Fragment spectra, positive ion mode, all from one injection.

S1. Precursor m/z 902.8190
67.0551 28 C5H7+
69.0707 37 C5H9+
79.0549 8 C6H7+
81.0706 52 C6H9+
83.0863 37 C6H11+
93.0705 16 C7H9+
95.0861 63 C7H11+
97.1018 29 C7H13+
107.0860 10 C8H11+
109.1017 38 C8H13+
111.1173 12 C8H15+
121.1016 38 C9H13+
123.1172 16 C9H15+
135.1171 40
137.1326 7 C10H17+
139.1120 5 C9H15O+
149.1328 21 C11H17+
151.1482 6 C11H19+
153.1276 7 C10H17O+
163.1483 7 C12H19+
165.1639 5 C12H21+
184.0737 13
201.1281 6 C14H17O+
247.2423 18 C18H31+
265.2529 43 C18H33O+
339.2893 12 C21H39O3+
603.5352 100 C39H71O4+
604.5389 21
ID: [M+NH4]+ of TG 54:3, C57H104O6 (rule-based lipid annotation). RT 42.5 min.

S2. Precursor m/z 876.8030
67.0551 34 C5H7+
69.0707 39 C5H9+
71.0863 19 C5H11+
79.0550 14 C6H7+
81.0706 75 C6H9+
83.0863 45 C6H11+
85.1019 15 C6H13+
93.0705 13 C7H9+
95.0862 81 C7H11+
97.1018 38 C7H13+
107.0861 14 C8H11+
109.1017 49 C8H13+
111.1172 18 C8H15+
119.0859 13 C9H11+
121.1015 45 C9H13+
123.1172 26 C9H15+
135.1171 40
149.1328 23 C11H17+
173.1326 15
184.0736 34
201.1278 22 C14H17O+
239.2373 13 C16H31O+
247.2424 17 C18H31+
265.2530 41 C18H33O+
339.2897 12 C21H39O3+
577.5197 100 C37H69O4+
578.5230 17
603.5356 42 C39H71O4+
ID: Lipid: TG 52:2 (C55H102O6, [M+NH4]+). Only the total of carbons and double bonds is known. RT 42.7 min.

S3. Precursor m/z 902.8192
67.0551 28 C5H7+
69.0707 37 C5H9+
79.0550 10 C6H7+
81.0706 48 C6H9+
83.0862 42 C6H11+
93.0706 15 C7H9+
95.0862 64 C7H11+
97.1018 28 C7H13+
107.0861 12 C8H11+
109.1017 38 C8H13+
111.1173 15 C8H15+
121.1015 42 C9H13+
123.1172 15 C9H15+
135.1171 44
137.1327 5 C10H17+
149.1326 19 C11H17+
151.1484 7 C11H19+
153.1276 6 C10H17O+
163.1481 8 C12H19+
165.1640 5 C12H21+
173.1328 6
184.0736 12
201.1276 6 C14H17O+
247.2421 18 C18H31+
265.2529 41 C18H33O+
339.2891 11
603.5352 100 C39H71O4+
604.5389 21
ID: triacylglycerol; TG 54:3; C57H104O6; [M+NH4]+. RT 42.9 min.

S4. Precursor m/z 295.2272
67.0551 51 C5H7+
69.0707 36 C5H9+
71.0864 20 C5H11+
79.0550 43 C6H7+
81.0706 63 C6H9+
83.0863 22 C6H11+
91.0549 25 C7H7+
93.0705 75 C7H9+
95.0498 50 C6H7O+
95.0862 49 C7H11+
105.0704 37 C8H9+
107.0861 52 C8H11+
109.1017 32 C8H13+
119.0859 27 C9H11+
121.1016 35 C9H13+
125.0965 25 C8H13O+
133.1014 46 C10H13+
135.1171 37
147.1170 43 C11H15+
149.1328 31 C11H17+
151.1120 65 C10H15O+
157.0497 41
161.0963 72
161.1327 49 C12H17+
179.1433 29 C12H19O+
231.2112 24 C17H27+ (loss of CH2O2 + H2O)
249.2216 23 C17H29O+ (loss of CH2O2)
277.2166 100 C18H29O2+ (loss of H2O)
ID: FA 18:3;O, C18H30O3, [M+H]+ (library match). RT 43.0 min.

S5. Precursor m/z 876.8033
67.0551 39 C5H7+
69.0707 43 C5H9+
71.0863 23 C5H11+
81.0706 71 C6H9+
83.0862 55 C6H11+
85.1018 14 C6H13+
93.0705 11 C7H9+
95.0861 95 C7H11+
97.1018 40 C7H13+
107.0858 17 C8H11+
109.1017 45 C8H13+
111.1172 17 C8H15+
119.0859 14 C9H11+
121.1015 39 C9H13+
123.1172 25 C9H15+
135.1171 37
137.1327 11 C10H17+
149.1326 28 C11H17+
173.1328 26
184.0735 40
201.1279 29 C14H17O+
239.2368 11
247.2420 20 C18H31+
265.2526 42 C18H33O+
339.2899 14 C21H39O3+
577.5196 100 C37H69O4+
603.5347 44 C39H71O4+
811.1785 7
ID: Level 3: TG 52:2 | C55H102O6 | [M+NH4]+. Sum composition; the individual chains are not resolved. RT 43.1 min.

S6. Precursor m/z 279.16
57.0708 8 C4H9+
67.0551 9 C5H7+
81.0707 13 C6H9+
95.0862 12 C7H11+
109.1017 5 C8H13+
123.1172 3 C9H15+
149.0236 100 C8H5O3+
150.0269 5
ID: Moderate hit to Dibutyl phthalate, O(CCCC)C(=O)c1ccccc1C(=O)OCCCC; C16H22O4 as [M+H]+. The formula is firmer than the structure. Could also be Diisobutyl phthalate (CC(C)COC(=O)c1ccccc1C(=O)OCC(C)C). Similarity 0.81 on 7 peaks. RT 43.2 min.

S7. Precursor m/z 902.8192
67.0551 25 C5H7+
69.0707 33 C5H9+
79.0550 9 C6H7+
81.0706 50 C6H9+
83.0863 35 C6H11+
93.0705 14 C7H9+
95.0862 61 C7H11+
97.1018 32 C7H13+
107.0860 15 C8H11+
109.1017 34 C8H13+
111.0809 4 C7H11O+
111.1172 16 C8H15+
121.1016 41 C9H13+
123.1172 14 C9H15+
135.1171 40
137.1328 5 C10H17+
149.1327 22 C11H17+
151.1484 5 C11H19+
153.1276 5 C10H17O+
163.1483 7 C12H19+
173.1328 5
184.0736 16
201.1279 9 C14H17O+
247.2425 18 C18H31+
265.2529 43 C18H33O+
339.2894 10 C21H39O3+
603.5352 100 C39H71O4+
604.5387 17
ID: triacylglycerol; TG 54:3; C57H104O6; [M+NH4]+. RT 43.2 min.

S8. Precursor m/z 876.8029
67.0551 38 C5H7+
69.0707 38 C5H9+
71.0864 18 C5H11+
81.0706 76 C6H9+
83.0863 50 C6H11+
85.1019 14 C6H13+
93.0705 15 C7H9+
95.0862 96 C7H11+
97.1018 34 C7H13+
107.0861 13 C8H11+
109.1017 56 C8H13+
111.1172 17 C8H15+
121.1016 43 C9H13+
123.1173 22 C9H15+
135.1171 43
137.1327 12 C10H17+
144.0813 13 C10H10N+
149.1328 30 C11H17+
163.1485 13 C12H19+
173.1328 15
184.0737 34
201.1276 20 C14H17O+
212.1440 12 C15H18N+
247.2419 21
265.2529 48 C18H33O+
577.5197 100 C37H69O4+
578.5255 14
603.5350 46 C39H71O4+
ID: Lipid: TG 52:2 (C55H102O6, [M+NH4]+). RT 43.4 min.

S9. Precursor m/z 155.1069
55.0552 5 C4H7+
57.0344 5 C3H5O+ (loss of C6H10O)
67.0551 91 C5H7+ (loss of C4H8O2)
69.0707 7 C5H9+ (loss of C4H6O2)
71.0499 10 C4H7O+ (loss of C5H8O)
81.0706 44 C6H9+ (loss of C3H6O2)
83.0863 9 C6H11+ (loss of C3H4O2)
85.0655 7 C5H9O+ (loss of C4H6O)
91.0549 9 C7H7+ (loss of C2H8O2)
93.0705 18 C7H9+ (loss of C2H6O2)
95.0497 7 C6H7O+ (loss of C3H8O)
95.0862 57 C7H11+ (loss of C2H4O2)
97.0654 9 C6H9O+ (loss of C3H6O)
98.9847 5
99.0445 5 C5H7O2+ (loss of C4H8)
109.0653 12 C7H9O+ (loss of C2H6O)
109.1017 100 C8H13+ (loss of CH2O2)
110.1050 12
111.0809 17 C7H11O+ (loss of C2H4O)
113.0602 5 C6H9O2+ (loss of C3H6)
114.0918 10
119.0859 17 C9H11+ (loss of 2 H2O)
127.0394 8
137.0235 18
137.0600 6
137.0964 22 C9H13O+ (loss of H2O)
137.1325 11
155.1070 29 C9H15O2+ (precursor)
ID: Tentative: FA 9:2 (C9H14O2, [M+H]+). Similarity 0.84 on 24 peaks. RT 43.4 min.

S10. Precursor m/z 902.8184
67.0551 29 C5H7+
69.0707 35 C5H9+
79.0550 10 C6H7+
81.0706 44 C6H9+
83.0862 35 C6H11+
93.0705 15 C7H9+
95.0861 60 C7H11+
97.1017 31 C7H13+
107.0860 10 C8H11+
109.1017 32 C8H13+
111.0809 5 C7H11O+
111.1173 14 C8H15+
121.1015 37 C9H13+
123.1171 15 C9H15+
135.1170 33
137.1326 6 C10H17+
144.0811 6 C10H10N+
149.1326 21 C11H17+
151.1483 8 C11H19+
153.1274 6 C10H17O+
173.1328 6
184.0734 14
201.1275 7 C14H17O+
247.2424 17 C18H31+
265.2528 38 C18H33O+
339.2888 13
603.5350 100 C39H71O4+
604.5381 18
ID: [M+NH4]+ of TG 54:3, C57H104O6 (rule-based lipid annotation). Sum composition; the individual chains are not resolved. RT 43.6 min.

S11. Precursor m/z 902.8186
67.0551 28 C5H7+
69.0708 29 C5H9+
71.0863 5 C5H11+
79.0550 10 C6H7+
81.0707 46 C6H9+
83.0863 38 C6H11+
93.0706 14 C7H9+
95.0862 55 C7H11+
97.1019 29 C7H13+
107.0860 12 C8H11+
109.1018 33 C8H13+
111.1174 12 C8H15+
121.1016 40 C9H13+
123.1173 14 C9H15+
135.1171 38
137.1326 5 C10H17+
149.1328 21 C11H17+
151.1485 7 C11H19+
153.1276 6 C10H17O+
163.1484 8 C12H19+
165.1642 6 C12H21+
184.0736 14
201.1278 6 C14H17O+
247.2426 16 C18H31+
265.2529 40 C18H33O+
339.2902 11 C21H39O3+
603.5356 100 C39H71O4+
604.5381 15
ID: [M+NH4]+ of TG 54:3, C57H104O6 (rule-based lipid annotation). RT 44.0 min.

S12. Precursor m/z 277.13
105.0187 4 C3H5O4+
115.0394 7 C5H7O3+
129.0185 11 C5H5O4+
133.0498 11 C5H9O4+
157.0497 100 C7H9O4+
158.0530 3
ID: C12H20O7, seen as [M+H]+. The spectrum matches Triethyl citrate, C(C)OC(=O)CC(O)(CC(=O)OCC)C(=O)OCC (MSI level 2). RT 44.1 min.

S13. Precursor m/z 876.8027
67.0551 52 C5H7+
69.0707 36 C5H9+
71.0864 18 C5H11+
81.0706 79 C6H9+
83.0863 52 C6H11+
85.1019 9 C6H13+
93.0705 9 C7H9+
95.0862 100 C7H11+
97.1019 40 C7H13+
107.0861 10 C8H11+
109.1016 53 C8H13+
111.1174 9 C8H15+
119.0859 17 C9H11+
121.1015 39 C9H13+
123.1173 28 C9H15+
135.1171 41
149.1329 35 C11H17+
173.1332 18
184.0739 52
201.1278 48 C14H17O+
202.7992 9
247.2424 19 C18H31+
265.2526 41 C18H33O+
292.0277 9
456.2891 9
577.5201 89 C37H69O4+
578.5236 23
603.5339 40
ID: Lipid: TG 52:2 (C55H102O6, [M+NH4]+). RT 44.1 min.

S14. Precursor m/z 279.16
57.0708 8 C4H9+
67.0550 8 C5H7+
81.0706 12 C6H9+
95.0861 11 C7H11+
109.1016 5 C8H13+
121.1015 3 C9H13+
149.0235 100 C8H5O3+
150.0268 6
ID: Level 3: C16H22O4 | [M+H]+ | Dibutyl phthalate or isomer | CCCCOC(=O)c1ccccc1C(=O)OCCCC The isomer Diisobutyl phthalate (CC(C)COC(=O)c1ccccc1C(=O)OCC(C)C) fits about as well. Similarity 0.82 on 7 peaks. RT 44.3 min.

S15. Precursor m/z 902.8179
67.0550 28 C5H7+
69.0707 34 C5H9+
71.0863 4 C5H11+
79.0550 7 C6H7+
81.0706 52 C6H9+
83.0862 35 C6H11+
93.0705 16 C7H9+
95.0861 58 C7H11+
97.1018 35 C7H13+
107.0860 13 C8H11+
109.1016 35 C8H13+
111.1172 13 C8H15+
121.1016 43 C9H13+
123.1171 15 C9H15+
135.1170 40
149.1327 20 C11H17+
151.1484 4 C11H19+
163.1483 7 C12H19+
173.1329 7
184.0738 12
202.7968 4
247.2421 16 C18H31+
265.2528 35 C18H33O+
292.0256 6
339.2891 12
456.2858 4
603.5349 100 C39H71O4+
604.5378 22
ID: Lipid: TG 54:3 (C57H104O6, [M+NH4]+). RT 44.3 min.

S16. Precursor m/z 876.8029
67.0551 46 C5H7+
69.0708 36 C5H9+
71.0864 25 C5H11+
73.0063 8
81.0707 76 C6H9+
83.0863 50 C6H11+
93.0706 8 C7H9+
95.0863 100 C7H11+
97.1019 45 C7H13+
107.0859 8 C8H11+
109.1017 62 C8H13+
111.1173 11 C8H15+
119.0860 37 C9H11+
121.1015 40 C9H13+
123.1173 11 C9H15+
135.1172 43
149.1329 28 C11H17+
173.1331 38
174.1364 9
184.0738 63
201.1277 47 C14H17O+
202.1307 7
265.2523 45
292.0341 11
456.3052 8
577.5205 94 C37H69O4+
578.5244 19
603.5377 39 C39H71O4+
ID: Lipid: TG 52:2 (C55H102O6, [M+NH4]+). RT 44.4 min.

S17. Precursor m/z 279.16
57.0708 9 C4H9+
67.0551 9 C5H7+
81.0707 13 C6H9+
95.0862 14 C7H11+
109.1017 5 C8H13+
123.1173 3 C9H15+
149.0236 100 C8H5O3+
150.0268 6
ID: Formula C16H22O4, ion [M+H]+. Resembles Dibutyl phthalate (CCCCOC(=O)c1ccccc1C(=O)OCCCC) but not peak for peak; possibly an isomer. The isomer Diisobutyl phthalate (CC(C)COC(=O)c1ccccc1C(=O)OCC(C)C) fits about as well. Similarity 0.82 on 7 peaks. RT 44.6 min.

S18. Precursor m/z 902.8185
67.0551 32 C5H7+
69.0707 30 C5H9+
79.0549 8 C6H7+
81.0706 44 C6H9+
83.0862 38 C6H11+
93.0705 14 C7H9+
95.0861 57 C7H11+
97.1017 33 C7H13+
107.0859 14 C8H11+
109.1016 30 C8H13+
111.1172 12 C8H15+
121.1015 41 C9H13+
123.1170 12 C9H15+
135.1169 30
137.1327 4
149.1326 20 C11H17+
151.1483 8 C11H19+
163.1484 8 C12H19+
173.1325 7
184.0733 14
247.2424 17 C18H31+
265.2527 39 C18H33O+
292.0248 3
339.2888 12
603.5348 100 C39H71O4+
604.5383 21
ID: Level 3: TG 54:3 | C57H104O6 | [M+NH4]+. RT 44.6 min.

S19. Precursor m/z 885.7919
67.0550 56 C5H7+
69.0707 48 C5H9+
73.0069 9
81.0706 88 C6H9+
83.0863 57 C6H11+
93.0705 26
95.0861 100 C7H11+
97.1019 41 C7H13+
107.0861 14
109.1017 50 C8H13+
111.1172 12 C8H15+
114.0726 11
119.0858 11
121.1016 49 C9H13+
123.1171 13 C9H15+
135.1169 45
148.9922 12
149.1326 29 C11H17+
151.1486 10
173.1324 11
184.0736 52
201.1277 14
247.2426 10 C18H31+
265.2531 33 C18H33O+
292.0213 20
339.2900 12
603.5352 66 C39H71O4+
811.2176 13
ID: Tentative: TG 54:3 (C57H104O6, [M+H]+). Sum composition; the individual chains are not resolved. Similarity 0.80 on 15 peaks. RT 44.8 min.

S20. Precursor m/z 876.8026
67.0551 43 C5H7+
69.0707 44 C5H9+
71.0864 26 C5H11+
81.0706 88 C6H9+
83.0862 66 C6H11+
85.1020 10 C6H13+
93.0705 13 C7H9+
95.0861 99 C7H11+
97.1017 45 C7H13+
107.0860 11 C8H11+
109.1016 51 C8H13+
111.1174 11 C8H15+
114.0718 9
121.1016 35 C9H13+
123.1173 23 C9H15+
135.1171 42
149.1328 39 C11H17+
173.1327 23
184.0738 45
201.1277 31 C14H17O+
202.7948 11
265.2525 47
339.2906 10 C21H39O3+
456.2928 11
577.5203 100 C37H69O4+
578.5236 21
603.5359 49 C39H71O4+
811.1854 10
ID: triacylglycerol; TG 52:2; C55H102O6; [M+NH4]+. RT 44.8 min.

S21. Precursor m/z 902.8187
67.0551 31 C5H7+
69.0707 33 C5H9+
71.0863 4 C5H11+
79.0550 10 C6H7+
81.0706 53 C6H9+
83.0862 42 C6H11+
85.1019 3
93.0707 14 C7H9+
95.0862 63 C7H11+
97.1018 31 C7H13+
107.0862 10 C8H11+
109.1016 36 C8H13+
111.1174 14 C8H15+
121.1015 38 C9H13+
123.1172 13 C9H15+
135.1171 38
149.1325 23 C11H17+
151.1480 4
153.1277 3
163.1484 10 C12H19+
184.0738 14
201.1279 3
247.2426 16 C18H31+
265.2531 43 C18H33O+
339.2897 13 C21H39O3+
456.2986 3
603.5348 100 C39H71O4+
604.5388 19
ID: [M+NH4]+ of TG 54:3, C57H104O6 (rule-based lipid annotation). RT 45.0 min.

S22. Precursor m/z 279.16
57.0708 9
67.0550 21 C5H7+
81.0706 29 C6H9+
93.0705 4 C7H9+
95.0861 29 C7H11+
107.0860 4
109.1017 11 C8H13+
121.1015 3 C9H13+
123.1171 6 C9H15+
135.1170 4
137.1327 4 C10H17+
149.0235 100 C8H5O3+
150.0269 6
173.1327 3
ID: Formula C16H22O4, ion [M+H]+. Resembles Dibutyl phthalate (CCCCOC(=O)c1ccccc1C(=O)OCCCC) but not peak for peak; possibly an isomer. RT 45.1 min.

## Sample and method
Source: Aspergillus aculeatus
Instrument: Q Exactive
Title: FAC-MS A terreus
